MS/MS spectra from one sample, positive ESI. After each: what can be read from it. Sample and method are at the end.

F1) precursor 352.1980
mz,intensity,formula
352.1963,100,C15H30NO8+ (precursor)
174.1126,21,C8H16NO3+
60.0815,8,C3H10N+
85.0290,6,C4H5O2+
83.0498,6,C5H7O+
335.1248,6,
99.0445,6,C5H7O2+
333.1089,5,
74.0607,5,C3H8NO+
115.0393,5,C5H7O3+
97.0289,5,C5H5O2+
160.0969,5,C7H14NO3+
319.1505,4,
118.0865,4,C5H12NO2+
69.0342,4,C4H5O+
111.0443,4,C6H7O2+
98.0604,4,C5H8NO+
88.0763,4,C4H10NO+
334.1866,4,C15H28NO7+ loss of H2O
126.0551,3,C6H8NO2+
302.1233,3,
142.0864,3,C7H12NO2+
87.0446,3,C4H7O2+
146.0812,3,C6H12NO3+
84.0450,3,C4H6NO+
110.0605,3,C6H8NO+
335.0895,3,
333.1655,3,
162.0758,3,C6H12NO4+
350.1994,3,
307.0929,3,
176.0917,3,C7H14NO4+
116.0708,3,C5H10NO2+
138.0551,3,C7H8NO2+
112.0761,3,C6H10NO+
188.1282,3,C9H18NO3+
Interpretation: The ion is C15H30NO8+. Estimated probability 0.98. Retention 1.5 min.

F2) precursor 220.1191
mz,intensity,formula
188.0918,100,C8H14NO4+ loss of CH4O
111.0444,100,C6H7O2+
128.0708,95,C6H10NO2+ loss of C3H8O3
170.0813,86,C8H12NO3+ loss of CH6O2
85.0290,75,C4H5O2+
60.0451,61,C2H6NO+
113.0600,56,C6H9O2+
126.0552,55,C6H8NO2+ loss of C3H10O3
74.0607,50,C3H8NO+
98.0605,47,C5H8NO+
218.1177,46,
99.0445,45,C5H7O2+
83.0497,43,C5H7O+
129.0548,42,C6H9O3+ loss of C3H9NO2
140.0706,40,C7H10NO2+ loss of C2H8O3
138.0550,40,C7H8NO2+ loss of C2H10O3
220.1181,36,C9H18NO5+ (precursor)
84.0450,33,C4H6NO+
146.0813,33,C6H12NO3+ loss of C3H6O2
110.0604,30,C6H8NO+
218.1026,24,
201.0739,23,
86.0606,21,C4H8NO+
85.0654,18,C5H9O+
202.1074,18,C9H16NO4+ loss of H2O
72.0451,18,C3H6NO+
218.1388,17,
87.0446,16,C4H7O2+
152.0707,16,C8H10NO2+ loss of CH8O3
187.1077,15,
188.1282,14,
218.0825,14,
114.0552,14,C5H8NO2+
168.0656,14,C8H10NO3+ loss of CH8O2
158.0813,13,C7H12NO3+ loss of C2H6O2
Interpretation: C9H18NO5+; most likely C9H17NO5 as [M+H]+. No structure assigned. Class: Organooxygen compounds. Estimated probability 0.95. Retention 1.5 min.

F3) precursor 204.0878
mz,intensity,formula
74.0607,100,C3H8NO+
126.0552,79,C6H8NO2+ loss of C2H6O3
138.0550,67,C7H8NO2+ loss of CH6O3
104.0710,52,C4H10NO2+
98.0605,39,C5H8NO+
174.1126,37,
84.0450,36,C4H6NO+
144.0656,32,C6H10NO3+ loss of C2H4O2
149.0235,30,
142.0864,30,C7H12NO2+ loss of CH2O3
204.0871,30,C8H14NO5+ (precursor)
126.0916,25,C7H12NO+ loss of CH2O4
186.0763,17,C8H12NO4+ loss of H2O
168.0656,17,C8H10NO3+ loss of 2 H2O
75.0447,14,C3H7O2+
97.0288,14,C5H5O2+
116.0709,14,C5H10NO2+ loss of C3H4O3
84.0814,13,C5H10N+
111.0445,13,C6H7O2+ loss of C2H7NO3
128.0708,13,C6H10NO2+ loss of C2H4O3
60.0451,12,C2H6NO+
202.0771,12,
156.0655,11,C7H10NO3+ loss of CH4O2
83.0497,10,C5H7O+
112.0759,10,C6H10NO+ loss of C2H4O4
85.0290,10,C4H5O2+
114.0552,10,C5H8NO2+ loss of C3H6O3
86.0606,9,C4H8NO+
202.1073,9,
163.9404,9,
99.0445,9,C5H7O2+
127.0392,9,C6H7O3+ loss of C2H7NO2
88.0763,8,C4H10NO+
110.0604,8,C6H8NO+ loss of C2H6O4
56.0502,8,C3H6N+
118.0865,8,C5H12NO2+ loss of C3H2O3
Interpretation: The ion is C8H14NO5+. Estimated probability 1.00. Retention 1.5 min.

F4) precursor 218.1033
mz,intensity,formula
140.0706,100,C7H10NO2+ loss of C2H6O3
111.0444,98,C6H7O2+
126.0551,77,C6H8NO2+ loss of C3H8O3
138.0550,74,C7H8NO2+ loss of C2H8O3
98.0605,66,C5H8NO+
128.0708,65,C6H10NO2+ loss of C3H6O3
144.9583,64,
218.1026,62,C9H16NO5+ (precursor)
155.0703,61,C8H11O3+ loss of CH5NO2
170.0812,51,C8H12NO3+ loss of CH4O2
173.0808,47,C8H13O4+ loss of CH3NO
188.0918,47,C8H14NO4+ loss of CH2O
99.0445,44,C5H7O2+
85.0290,44,C4H5O2+
84.0450,39,C4H6NO+
60.0451,36,C2H6NO+
83.0497,35,C5H7O+
129.0547,32,C6H9O3+ loss of C3H7NO2
113.0600,32,C6H9O2+
74.0607,31,C3H8NO+
201.0738,25,
158.0813,25,C7H12NO3+ loss of C2H4O2
172.0757,24,
110.0604,23,C6H8NO+
168.0655,23,C8H10NO3+ loss of CH6O2
146.0812,22,C6H12NO3+ loss of C3H4O2
200.0918,22,C9H14NO4+ loss of H2O
143.1178,19,
174.0550,18,
171.0232,17,
86.0606,17,C4H8NO+
144.0656,17,C6H10NO3+ loss of C3H6O2
162.9687,17,
156.0656,15,C7H10NO3+ loss of C2H6O2
200.1280,15,
182.0812,15,C9H12NO3+ loss of 2 H2O
Interpretation: The ion is C9H16NO5+. Possibly formed in the source. Estimated probability 1.00. Retention 1.5 min.

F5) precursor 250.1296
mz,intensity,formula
138.0550,100,C7H8NO2+
127.0392,93,C6H7O3+
168.0656,46,C8H10NO3+ loss of C2H10O3
126.0552,37,C6H8NO2+
161.0961,29,
250.1286,24,C10H20NO6+ (precursor)
200.0919,21,C9H14NO4+ loss of CH6O2
218.1023,20,C9H16NO5+ loss of CH4O
158.0812,18,C7H12NO3+ loss of C3H8O3
248.1282,17,
98.0605,11,C5H8NO+
199.0604,11,
182.0812,10,C9H12NO3+ loss of CH8O3
233.0918,10,
84.0449,10,C4H6NO+
96.0448,9,C5H6NO+
111.0443,9,C6H7O2+
97.0289,8,C5H5O2+
248.1628,8,
235.0816,8,
103.0393,8,C4H7O3+
101.0600,8,C5H9O2+
140.0708,7,C7H10NO2+
123.0807,7,C8H11O+
232.1181,7,C10H18NO5+ loss of H2O
139.0584,7,
74.0606,6,C3H8NO+
167.0339,6,
139.0392,6,C7H7O3+
99.0445,6,C5H7O2+
115.0391,6,C5H7O3+
185.0444,6,
85.0290,6,C4H5O2+
232.1331,5,
150.0675,5,
83.0497,5,C5H7O+
Interpretation: C10H20NO6+; most likely C10H19NO6 as [M+H]+. No structure assigned. Class: Organooxygen compounds. Estimated probability 0.90. Retention 1.5 min.

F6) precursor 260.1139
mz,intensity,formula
260.1131,100,C11H18NO6+ (precursor)
214.1076,24,C10H16NO4+ loss of CH2O2
258.0952,12,
152.0708,12,C8H10NO2+
182.0814,8,C9H12NO3+ loss of C2H6O3
224.0918,7,C11H14NO4+ loss of 2 H2O
160.0969,7,C7H14NO3+
154.0865,6,C8H12NO2+
200.0919,5,C9H14NO4+ loss of C2H4O2
242.1025,5,C11H16NO5+ loss of H2O
212.0918,4,C10H14NO4+ loss of CH4O2
186.0762,4,C8H12NO4+ loss of C3H6O2
210.0762,3,C10H12NO4+ loss of CH6O2
136.0757,3,C8H10NO+
180.0656,3,C9H10NO3+ loss of C2H8O3
88.0764,3,C4H10NO+
140.0705,2,C7H10NO2+
122.0602,2,C7H8NO+
244.1056,2,
100.0762,2,C5H10NO+
111.0445,2,C6H7O2+
70.0659,2,C4H8N+
84.0814,2,C5H10N+
184.0971,2,C9H14NO3+ loss of C2H4O3
164.0708,2,C9H10NO2+ loss of C2H8O4
130.0863,2,C6H12NO2+
124.0760,2,C7H10NO+
150.0552,2,C8H8NO2+
168.0658,2,C8H10NO3+ loss of C3H8O3
74.0608,2,C3H8NO+
258.1339,2,
98.0606,2,C5H8NO+
125.0599,2,C7H9O2+
215.1108,2,
126.0552,2,C6H8NO2+
196.0970,2,C10H14NO3+ loss of CH2O2 + H2O
Interpretation: C11H18NO6+; most likely C11H17NO6 as [M+H]+. No structure assigned. Class: Carboxylic acids and derivatives. Estimated probability 0.94. Retention 1.4 min.

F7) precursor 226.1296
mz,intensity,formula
159.0652,100,C7H11O4+ loss of CH9NO2
127.0392,76,C6H7O3+ loss of C2H13NO3
177.0759,74,C7H13O5+ loss of CH7NO
85.0290,55,C4H5O2+
224.1283,55,
145.0496,46,C6H9O4+ loss of C2H11NO2
105.0550,44,C4H9O3+
99.0445,41,C5H7O2+
90.9772,39,
87.0446,36,C4H7O2+
141.0547,36,C7H9O3+ loss of CH11NO3
163.0755,34,
97.0288,28,C5H5O2+
163.9403,25,
224.1643,24,
75.0447,23,C3H7O2+
69.0342,22,C4H5O+
165.0545,21,
109.0287,21,C6H5O2+
105.0703,20,
111.0444,18,C6H7O2+
81.0342,17,C5H5O+
166.0499,16,
129.0548,16,C6H9O3+ loss of C2H11NO3
83.0497,16,C5H7O+
168.0657,15,
167.0704,15,
93.0704,14,C7H9+
113.0601,14,C6H9O2+
184.9693,13,
168.1022,13,
166.0865,13,
71.0498,13,C4H7O+
208.0608,13,
Interpretation: C8H20NO6+; most likely C8H16O6 as [M+NH4]+. No structure assigned. Class: Organooxygen compounds. Estimated probability 0.98. Retention 1.5 min.

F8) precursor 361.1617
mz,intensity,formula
361.1603,100,C15H25N2O8+ (precursor)
269.1131,14,C12H17N2O5+ loss of C3H8O3
328.1263,7,C14H20N2O7+•
296.0999,5,C13H16N2O6+•
346.1369,5,C14H22N2O8+•
244.1052,3,C10H16N2O5+•
268.1056,3,C12H16N2O5+•
270.1169,2,
331.1506,2,C14H23N2O7+ loss of CH2O
315.1181,2,C13H19N2O7+ loss of C2H6O
293.1130,2,C14H17N2O5+ loss of CH8O3
184.0842,2,C8H12N2O3+•
297.1071,1,
287.1237,1,C12H19N2O6+ loss of C3H6O2
286.1156,1,
213.0873,1,C9H13N2O4+
329.1302,1,
316.1255,1,
301.1389,1,C13H21N2O6+ loss of C2H4O2
251.1027,1,C12H15N2O4+
347.1401,1,
245.0892,1,
237.0871,1,
208.0841,1,
256.1049,1,
Interpretation: C15H25N2O8+; most likely C15H24N2O8 as [M+H]+. No structure assigned. Class: Carboxylic acids and derivatives. Estimated probability 0.97. Retention 1.7 min.

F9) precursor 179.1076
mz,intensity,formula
179.1067,100,C11H15O2+ (precursor)
161.0961,19,C11H13O+ loss of H2O
149.0234,8,
111.9687,4,
150.0267,4,
87.0446,4,C4H7O2+ loss of C7H8
71.0498,3,C4H7O+
177.0912,3,
136.0883,3,C9H12O+•
133.1013,3,C10H13+ loss of CH2O2
85.0289,3,C4H5O2+ loss of C7H10
177.1025,3,
162.0914,3,
155.9747,2,
123.0806,2,C8H11O+ loss of C3H4O
73.0291,2,C3H5O2+
99.0445,2,C5H7O2+ loss of C6H8
161.0597,2,
133.0648,2,C9H9O+ loss of C2H6O
137.0597,2,C8H9O2+ loss of C3H6
121.0650,2,C8H9O+ loss of C3H6O
152.0706,2,
151.0754,2,C9H11O2+ loss of C2H4
119.0858,2,C9H11+ loss of C2H4O2
139.9633,2,
107.0859,2,C8H11+ loss of C3H4O2
162.0995,2,
137.0962,2,C9H13O+ loss of C2H2O
83.0497,2,C5H7O+ loss of C6H8O
113.9639,2,
105.0703,2,C8H9+ loss of C3H6O2
93.0704,2,C7H9+ loss of C4H6O2
86.0969,2,
95.0860,2,C7H11+ loss of C4H4O2
135.0806,2,C9H11O+ loss of C2H4O
177.1276,1,
Interpretation: The ion is C11H15O2+. Estimated probability 0.99. Retention 1.5 min.
Structure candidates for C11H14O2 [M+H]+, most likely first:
19% CC12CCC(=O)C=C1CCCC2=O
8% 4,7a-dimethyl-2,3,6,7-tetrahydroindene-1,5-dione, CC1=C2CCC(=O)C2(C)CCC1=O
8% 1,3a-dimethyl-3,5,6,7-tetrahydroindene-2,4-dione, CC1=C2CCCC(=O)C2(C)CC1=O
65% not listed

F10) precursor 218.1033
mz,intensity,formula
138.0550,100,C7H8NO2+ loss of C2H8O3
126.0552,33,C6H8NO2+ loss of C3H8O3
187.1079,29,
168.0656,23,C8H10NO3+ loss of CH6O2
111.0444,17,C6H7O2+
155.0703,17,C8H11O3+ loss of CH5NO2
158.0812,15,C7H12NO3+ loss of C2H4O2
218.1027,15,C9H16NO5+ (precursor)
96.0449,13,C5H6NO+
84.0450,12,C4H6NO+
173.0810,12,C8H13O4+ loss of CH3NO
98.0605,11,C5H8NO+
200.0917,11,C9H14NO4+ loss of H2O
140.0706,9,C7H10NO2+ loss of C2H6O3
128.0708,7,C6H10NO2+ loss of C3H6O3
86.0606,7,C4H8NO+
110.0604,7,C6H8NO+
83.0498,7,C5H7O+
113.0713,6,
139.0583,6,
170.0813,6,C8H12NO3+ loss of CH4O2
60.0451,6,C2H6NO+
99.0445,6,C5H7O2+
181.0609,5,
85.0290,5,C4H5O2+
129.0549,5,C6H9O3+ loss of C3H7NO2
69.0342,4,C4H5O+
216.1233,4,
97.0289,4,C5H5O2+
114.0552,4,
188.0921,4,
144.9583,4,
74.0607,4,
127.0392,4,
81.0341,4,
182.0811,3,
Interpretation: The ion is C9H16NO5+. Possibly formed in the source. Estimated probability 1.00. Retention 1.4 min.

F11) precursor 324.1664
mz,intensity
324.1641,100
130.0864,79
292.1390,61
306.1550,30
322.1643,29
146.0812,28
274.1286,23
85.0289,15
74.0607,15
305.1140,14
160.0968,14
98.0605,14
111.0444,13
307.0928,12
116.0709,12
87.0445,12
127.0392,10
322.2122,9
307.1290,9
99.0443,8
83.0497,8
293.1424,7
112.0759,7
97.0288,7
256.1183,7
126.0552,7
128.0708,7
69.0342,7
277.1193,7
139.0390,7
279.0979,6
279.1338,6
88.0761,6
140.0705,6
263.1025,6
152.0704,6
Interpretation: Not annotated. Retention 1.6 min.

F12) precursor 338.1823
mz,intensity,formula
338.1804,100,C14H28NO8+ (precursor)
160.0969,84,C7H14NO3+
174.1126,43,C8H16NO3+
118.0865,28,C5H12NO2+
88.0763,28,C4H10NO+
132.1021,22,C6H14NO2+
74.0607,21,C3H8NO+
320.1701,18,C14H26NO7+ loss of H2O
112.0760,13,C6H10NO+
98.0605,12,C5H8NO+
306.1544,12,C13H24NO7+ loss of CH4O
142.0864,11,C7H12NO2+
336.1817,10,
85.0290,10,C4H5O2+
83.0498,7,C5H7O+
100.0762,7,C5H10NO+
321.1093,7,
308.1337,6,C12H22NO8+ loss of C2H6
126.0551,6,C6H8NO2+
162.0761,6,C6H12NO4+
192.1230,6,C8H18NO4+
102.0555,6,C4H8NO2+
116.0708,6,C5H10NO2+
70.0658,6,C4H8N+
293.1137,5,
58.0658,5,C3H8N+
84.0450,5,C4H6NO+
99.0444,5,C5H7O2+
111.0444,5,C6H7O2+
114.0916,5,C6H12NO+
146.0812,5,C6H12NO3+
161.1003,5,
319.1288,5,
156.1020,5,C8H14NO2+
124.0758,5,C7H10NO+
60.0451,5,C2H6NO+
Interpretation: The ion is C14H28NO8+. Estimated probability 0.98. Retention 1.4 min.

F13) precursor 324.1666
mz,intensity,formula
292.1391,100,C12H22NO7+ loss of CH4O
324.1646,94,C13H26NO8+ (precursor)
130.0864,55,C6H12NO2+
306.1547,51,C13H24NO7+ loss of H2O
146.0813,39,C6H12NO3+
160.0969,37,C7H14NO3+
322.2119,24,
322.1660,23,
74.0607,23,C3H8NO+
274.1287,23,C12H20NO6+ loss of CH6O2
116.0710,20,C5H10NO2+
98.0606,18,C5H8NO+
293.1423,15,
87.0446,13,C4H7O2+
85.0291,12,C4H5O2+
307.0924,10,
111.0444,10,C6H7O2+
110.0605,10,C6H8NO+
84.0450,10,C4H6NO+
99.0446,9,C5H7O2+
127.0392,9,C6H7O3+
305.1137,9,
307.1577,9,
118.0865,9,C5H12NO2+
97.0288,8,C5H5O2+
172.0963,8,
129.0548,8,C6H9O3+
206.0818,8,C11H12NO3+
288.1438,8,C13H22NO6+ loss of 2 H2O
191.1179,8,
83.0497,8,C5H7O+
131.0704,8,C6H11O3+
307.1274,8,
142.0864,8,C7H12NO2+
115.0393,7,C5H7O3+
70.0658,7,C4H8N+
Interpretation: The ion is C13H26NO8+. Class: Organooxygen compounds. Estimated probability 0.99. Retention 1.5 min.

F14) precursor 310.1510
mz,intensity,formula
310.1492,100,C12H24NO8+ (precursor)
292.1391,52,C12H22NO7+ loss of H2O
116.0709,34,C5H10NO2+
278.1236,29,C11H20NO7+ loss of CH4O
308.1496,26,
308.1859,23,
74.0607,22,C3H8NO+
85.0290,21,C4H5O2+
274.1286,18,C12H20NO6+ loss of 2 H2O
293.1127,17,
291.0980,16,
260.1131,14,C11H18NO6+ loss of CH6O2
242.1022,12,C11H16NO5+ loss of CH8O3
87.0446,12,C4H7O2+
111.0443,11,C6H7O2+
127.0391,11,C6H7O3+
99.0445,11,C5H7O2+
84.0450,10,C4H6NO+
97.0289,10,C5H5O2+
168.0655,9,C8H10NO3+
146.0814,9,C6H12NO3+
126.0551,9,C6H8NO2+
265.1179,9,
291.1337,9,
110.0605,8,C6H8NO+
83.0497,8,C5H7O+
136.0759,8,C8H10NO+
98.0605,8,C5H8NO+
308.1317,8,
155.0338,8,C7H7O4+
308.1681,8,
69.0342,7,C4H5O+
139.0391,7,C7H7O3+
292.0801,7,
263.1035,7,
75.0447,7,C3H7O2+
Interpretation: Tentative composition C12H24NO8+. Estimated probability 0.90. Retention 1.5 min.

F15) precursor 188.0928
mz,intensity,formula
128.0708,100,C6H10NO2+ loss of C2H4O2
116.0709,84,C5H10NO2+ loss of C3H4O2
138.0551,75,C7H8NO2+ loss of CH6O2
84.0450,72,C4H6NO+
188.0919,69,C8H14NO4+ (precursor)
126.0552,68,C6H8NO2+ loss of C2H6O2
85.0290,62,C4H5O2+
111.0445,56,C6H7O2+ loss of C2H7NO2
163.9403,54,
144.0657,49,C6H10NO3+ loss of C2H4O
132.1020,41,C6H14NO2+ loss of C2O2
110.0604,40,C6H8NO+ loss of C2H6O3
186.0762,37,
83.0498,36,C5H7O+
60.0452,31,C2H6NO+
127.0392,31,C6H7O3+ loss of C2H7NO
170.0813,28,C8H12NO3+ loss of H2O
98.0606,26,C5H8NO+ loss of C3H6O3
96.0449,26,C5H6NO+ loss of C3H8O3
129.0548,25,C6H9O3+ loss of C2H5NO
171.0233,24,
128.9510,23,
186.2218,20,
105.9352,19,
86.0607,19,C4H8NO+
149.0235,19,
99.0445,18,C5H7O2+ loss of C3H7NO2
168.0657,18,
146.0813,18,C6H12NO3+ loss of C2H2O
186.1126,18,
55.9352,17,
82.0658,17,C5H8N+
69.0342,17,C4H5O+
112.0760,16,C6H10NO+ loss of C2H4O3
114.0554,15,C5H8NO2+ loss of C3H6O2
88.0763,14,C4H10NO+
Interpretation: The ion is C8H14NO4+. Estimated probability 1.00. Retention 1.4 min.

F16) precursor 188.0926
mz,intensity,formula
128.0708,100,C6H10NO2+ loss of C2H4O2
85.0290,83,C4H5O2+
111.0444,81,C6H7O2+ loss of C2H7NO2
188.0918,80,C8H14NO4+ (precursor)
84.0450,78,C4H6NO+
126.0552,75,C6H8NO2+ loss of C2H6O2
171.0233,59,
60.0451,44,C2H6NO+
83.0497,44,C5H7O+
170.0813,43,C8H12NO3+ loss of H2O
163.9403,41,
146.0812,40,C6H12NO3+ loss of C2H2O
129.0548,35,C6H9O3+ loss of C2H5NO
110.0604,28,C6H8NO+ loss of C2H6O3
144.0656,21,C6H10NO3+ loss of C2H4O
127.0392,20,C6H7O3+ loss of C2H7NO
86.0606,20,C4H8NO+
72.0451,20,C3H6NO+
128.9509,18,
138.0550,18,C7H8NO2+ loss of CH6O2
172.0969,17,
99.0445,16,C5H7O2+ loss of C3H7NO2
98.0606,15,C5H8NO+ loss of C3H6O3
105.9352,15,
112.0760,15,C6H10NO+ loss of C2H4O3
140.0708,14,C7H10NO2+ loss of CH4O2
55.9351,13,
69.0341,12,C4H5O+
186.2218,12,
70.0658,12,C4H8N+
152.0708,12,C8H10NO2+ loss of 2 H2O
149.0234,12,
186.0764,12,
186.1126,11,
87.0446,11,C4H7O2+
181.9509,10,
Interpretation: The ion is C8H14NO4+. Possibly formed in the source. Estimated probability 1.00. Retention 1.5 min.

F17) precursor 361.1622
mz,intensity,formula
361.1605,100,C15H25N2O8+ (precursor)
269.1132,13,C12H17N2O5+ loss of C3H8O3
328.1265,7,C14H20N2O7+•
346.1370,4,C14H22N2O8+•
296.1000,4,C13H16N2O6+•
244.1055,3,C10H16N2O5+•
268.1051,3,C12H16N2O5+•
304.1391,3,C13H22NO7+ loss of C2H3NO
317.1340,2,C13H21N2O7+ loss of C2H4O
270.1167,2,
297.1073,2,
345.1659,2,
293.1136,2,C14H17N2O5+ loss of CH8O3
331.1497,2,C14H23N2O7+ loss of CH2O
138.0550,2,C7H8NO2+
329.1310,1,
315.1181,1,C13H19N2O7+ loss of C2H6O
303.1545,1,C13H23N2O6+ loss of C2H2O2
287.1241,1,C12H19N2O6+ loss of C3H6O2
184.0845,1,
316.1263,1,
152.0707,1,C8H10NO2+
213.0872,1,C9H13N2O4+
194.0810,1,C10H12NO3+
257.1134,1,C11H17N2O5+
245.0895,1,
255.0975,1,C11H15N2O5+
258.1215,1,
301.1392,1,C13H21N2O6+ loss of C2H4O2
253.1191,1,C12H17N2O4+
286.1149,1,
302.1473,1,
110.0602,1,C6H8NO+
126.0553,1,
Interpretation: C15H25N2O8+; most likely C15H24N2O8 as [M+H]+. No structure assigned. Class: Carboxylic acids and derivatives. Estimated probability 0.95. Retention 1.5 min.

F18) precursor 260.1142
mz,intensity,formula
260.1130,100,C11H18NO6+ (precursor)
214.1074,24,C10H16NO4+ loss of CH2O2
152.0706,14,C8H10NO2+
182.0814,9,C9H12NO3+ loss of C2H6O3
154.0863,8,C8H12NO2+
160.0968,7,C7H14NO3+
224.0916,7,C11H14NO4+ loss of 2 H2O
200.0918,6,C9H14NO4+ loss of C2H4O2
186.0762,5,C8H12NO4+ loss of C3H6O2
242.1021,4,C11H16NO5+ loss of H2O
74.0607,4,C3H8NO+
258.0954,4,
211.0711,4,
212.0915,4,C10H14NO4+ loss of CH4O2
99.0445,4,C5H7O2+
136.0757,4,C8H10NO+
210.0762,3,C10H12NO4+ loss of CH6O2
98.0605,3,C5H8NO+
219.0976,3,
180.0660,3,C9H10NO3+ loss of C2H8O3
84.0449,3,C4H6NO+
125.0598,3,C7H9O2+
126.0551,3,C6H8NO2+
164.0708,3,C9H10NO2+ loss of C2H8O4
86.0971,3,C5H12N+
122.0603,2,C7H8NO+
124.0760,2,C7H10NO+
140.0707,2,C7H10NO2+
84.0814,2,C5H10N+
168.0654,2,C8H10NO3+ loss of C3H8O3
130.0863,2,C6H12NO2+
86.0606,2,C4H8NO+
215.1110,2,
258.1342,2,
184.0972,2,C9H14NO3+ loss of C2H4O3
150.0549,2,C8H8NO2+
Interpretation: The ion is C11H18NO6+. Class: Carboxylic acids and derivatives. Estimated probability 1.00. Retention 1.5 min.

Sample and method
Listed for the study as a whole: Synechococcus, environmental samples
MS platform: Q Exactive HF-X
Preparation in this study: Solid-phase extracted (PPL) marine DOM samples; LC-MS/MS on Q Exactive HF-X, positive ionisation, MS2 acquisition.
Method: positive mode, MS2, Q Exactive HF-X
Title: DOM Interlab-LCMS 2021 - lab 18
Keywords: DOM, Interlab LCMS
